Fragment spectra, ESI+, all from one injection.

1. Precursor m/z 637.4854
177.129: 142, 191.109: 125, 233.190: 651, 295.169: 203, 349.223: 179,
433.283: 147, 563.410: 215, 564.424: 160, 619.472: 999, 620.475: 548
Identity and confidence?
Unknown. Elutes at 7.2 min.

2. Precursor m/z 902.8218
81.070: 237 = C6H9+, 83.087: 151, 95.086: 241 = C7H11+, 97.102: 122 = C7H13+, 109.103: 106,
121.102: 141 = C9H13+, 135.117: 133 = C10H15+, 603.534: 999 = C39H71O4+, 604.536: 465, 605.546: 153
What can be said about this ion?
Level 3: TG 54:3 | C57H104O6 | [M+NH4]+. Elutes at 7.2 min.

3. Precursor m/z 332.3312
91.055: 503 = C7H7+, 92.058: 39, 105.034: 6, 119.086: 23 = C9H11+, 136.112: 14,
149.060: 77, 150.063: 9, 240.268: 266 = C16H34N+ (C7H8 lost), 241.272: 57, 332.331: 999 = C23H42N+ precursor
Identity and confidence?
Ion formula C23H42N+; adduct and structure open. Likely class: Benzene and substituted derivatives. Estimated probability 1.00. Elutes at 7.2 min.

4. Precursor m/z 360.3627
91.055: 391 = C7H7+, 92.058: 29, 119.086: 320 = C9H11+, 120.089: 33, 136.112: 29 = C9H14N+,
163.075: 11, 240.268: 46 = C16H34N+, 268.300: 210 = C18H38N+ (C7H8 lost), 269.303: 48, 360.362: 999 = C25H46N+ precursor
What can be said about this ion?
Ion formula C25H46N+; adduct and structure open. Likely class: Benzene and substituted derivatives. Estimated probability 0.99. Elutes at 7.2 min.

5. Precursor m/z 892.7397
79.055: 290 = C6H7+, 81.070: 531 = C6H9+, 93.070: 402 = C7H9+, 95.087: 576, 107.086: 289 = C8H11+,
109.102: 295 = C8H13+, 121.101: 349 = C9H13+, 595.475: 458 = C39H63O4+, 597.487: 999 = C39H65O4+, 598.491: 442
Which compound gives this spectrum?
Lipid: TG 54:8 (C57H94O6, [M+NH4]+). Elutes at 7.2 min.

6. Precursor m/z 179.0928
95.061: 224 = C5H7N2+ (C3H4N2O lost), 97.040: 136 = C4H5N2O+ (C4H6N2 lost), 99.056: 185 = C4H7N2O+ (C4H4N2 lost), 110.072: 71 = C5H8N3+ (C3H3NO lost), 119.049: 110,
136.087: 68 = C7H10N3+ (HNCO lost), 137.082: 999 = C6H9N4+ (C2H2O lost), 138.086: 70, 138.102: 90, 179.093: 240 = C8H11N4O+ precursor
Best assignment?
Ion formula C8H11N4O+; adduct and structure open. Estimated probability 0.96. Elutes at 7.2 min.

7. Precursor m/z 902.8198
81.070: 294 = C6H9+, 83.086: 242 = C6H11+, 89.060: 185, 95.086: 322 = C7H11+, 121.101: 141 = C9H13+,
135.118: 154, 147.047: 185, 603.534: 999 = C39H71O4+, 604.539: 413, 605.549: 140 = C39H73O4+
Identity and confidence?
[M+NH4]+ of TG 54:3, C57H104O6 (rule-based lipid annotation). Elutes at 7.3 min.

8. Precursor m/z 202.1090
120.056: 145 = C6H6N3+ (C4H6N2 lost), 122.073: 46, 124.089: 119, 134.073: 52, 161.082: 999 = C8H9N4+ (C2H3N lost),
162.089: 108 = C8H10N4+•, 163.099: 46, 179.095: 182, 187.101: 48, 202.112: 275
Identity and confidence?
Ion formula C10H12N5+; adduct and structure open. Another ion of the same compound would help confirm this. Estimated probability 0.93. Elutes at 7.3 min.

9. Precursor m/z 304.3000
91.055: 433 = C7H7+, 92.058: 36, 136.112: 26 = C9H14N+, 201.164: 8, 212.237: 256 = C14H30N+ (C7H8 lost),
213.240: 40, 287.236: 13, 304.300: 999 = C21H38N+ precursor
Which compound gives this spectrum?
Ion formula C21H38N+; adduct and structure open. Likely class: Benzene and substituted derivatives. Estimated probability 1.00. Elutes at 7.3 min.

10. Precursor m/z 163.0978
81.045: 823 = C4H5N2+ (C4H6N2 lost), 82.053: 831, 83.025: 388, 83.062: 193, 105.034: 322,
122.072: 714 = C6H8N3+ (C2H3N lost), 123.079: 820, 124.088: 362 = C6H10N3+ (C2HN lost), 140.082: 327, 163.098: 999 = C8H11N4+ precursor
Identity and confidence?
Ion formula C8H11N4+; adduct and structure open. Estimated probability 1.00. Elutes at 7.3 min.

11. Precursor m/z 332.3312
91.055: 435 = C7H7+, 92.058: 35, 119.086: 24 = C9H11+, 136.112: 13, 149.060: 66,
150.063: 8, 240.268: 250 = C16H34N+ (C7H8 lost), 241.272: 49, 332.331: 999 = C23H42N+ precursor
What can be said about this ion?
Ion formula C23H42N+; adduct and structure open. Likely class: Benzene and substituted derivatives. Estimated probability 1.00. Elutes at 7.3 min.

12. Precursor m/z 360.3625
91.055: 395 = C7H7+, 92.058: 33, 119.086: 232 = C9H11+, 120.089: 25, 136.112: 23 = C9H14N+,
240.268: 38 = C16H34N+, 241.272: 7, 268.300: 215 = C18H38N+ (C7H8 lost), 269.303: 51, 360.362: 999 = C25H46N+ precursor
Which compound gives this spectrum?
Ion formula C25H46N+; adduct and structure open. Likely class: Benzene and substituted derivatives. Estimated probability 0.99. Elutes at 7.3 min.

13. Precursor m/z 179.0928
95.061: 210 = C5H7N2+ (C3H4N2O lost), 97.040: 128 = C4H5N2O+ (C4H6N2 lost), 99.056: 186 = C4H7N2O+ (C4H4N2 lost), 110.072: 64 = C5H8N3+ (C3H3NO lost), 119.049: 54,
136.087: 69 = C7H10N3+ (HNCO lost), 137.082: 999 = C6H9N4+ (C2H2O lost), 138.086: 71, 138.102: 78, 179.093: 256 = C8H11N4O+ precursor
Annotation?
Ion formula C8H11N4O+; adduct and structure open. Estimated probability 0.96. Elutes at 7.3 min.

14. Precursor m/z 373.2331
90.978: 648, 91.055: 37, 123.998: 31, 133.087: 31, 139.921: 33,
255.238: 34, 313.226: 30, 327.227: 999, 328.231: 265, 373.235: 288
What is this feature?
No confident match or formula. Elutes at 7.3 min.

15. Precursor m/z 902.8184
81.071: 270, 83.086: 180 = C6H11+, 95.086: 282 = C7H11+, 97.103: 118, 109.101: 169 = C8H13+,
135.118: 162, 147.049: 130, 603.534: 999 = C39H71O4+, 604.538: 458, 605.546: 164
Identity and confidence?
Lipid: TG 54:3 (C57H104O6, [M+NH4]+). Elutes at 7.4 min.

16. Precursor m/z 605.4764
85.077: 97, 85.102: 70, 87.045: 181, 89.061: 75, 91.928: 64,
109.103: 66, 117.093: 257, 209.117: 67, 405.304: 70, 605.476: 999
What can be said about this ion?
No annotation. Elutes at 7.4 min.

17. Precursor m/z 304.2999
91.055: 406 = C7H7+, 92.058: 36, 136.112: 19 = C9H14N+, 201.164: 10, 212.237: 232 = C14H30N+ (C7H8 lost),
213.241: 40, 287.235: 17, 304.299: 999 = C21H38N+ precursor
Best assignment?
Benzododecinium, CCCCCCCCCCCC[N+](C)(C)Cc1ccccc1 or a close isomer (C21H38N, [M]+). Likely class: Benzene and substituted derivatives. Estimated probability 0.94. Elutes at 7.4 min.
Structure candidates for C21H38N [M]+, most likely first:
- Benzododecinium, CCCCCCCCCCCC[N+](C)(C)Cc1ccccc1: 94%
- not listed: 6%

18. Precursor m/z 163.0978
81.045: 825 = C4H5N2+ (C4H6N2 lost), 82.053: 723, 83.025: 438, 83.062: 168, 105.034: 351,
122.071: 677 = C6H8N3+ (C2H3N lost), 123.079: 769, 124.087: 432 = C6H10N3+ (C2HN lost), 140.082: 302, 163.098: 999 = C8H11N4+ precursor
What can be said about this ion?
Ion formula C8H11N4+; adduct and structure open. Estimated probability 1.00. Elutes at 7.4 min.

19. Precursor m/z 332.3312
91.055: 425 = C7H7+, 92.058: 36, 105.034: 6, 119.086: 24 = C9H11+, 136.112: 17,
149.060: 58, 150.063: 6, 240.268: 253 = C16H34N+ (C7H8 lost), 241.272: 53, 332.331: 999 = C23H42N+ precursor
Identity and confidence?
Ion formula C23H42N+; adduct and structure open. Likely class: Benzene and substituted derivatives. Estimated probability 1.00. Elutes at 7.4 min.

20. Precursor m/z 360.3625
91.055: 405 = C7H7+, 92.058: 30, 119.086: 103 = C9H11+, 120.089: 10, 136.112: 11,
240.268: 14, 268.300: 231 = C18H38N+ (C7H8 lost), 269.303: 50, 360.362: 999 = C25H46N+ precursor
Best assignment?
Ion formula C25H46N+; adduct and structure open. Likely class: Benzene and substituted derivatives. Estimated probability 1.00. Elutes at 7.4 min.

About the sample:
Source given for the study: environmental samples
Acquired on: Q-Exactive
Preparation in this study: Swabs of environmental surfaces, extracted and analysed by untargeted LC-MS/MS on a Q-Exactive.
Setting: human habitat
Material: environmental swab
Data set: MS Human Habitat Group 2
Accession: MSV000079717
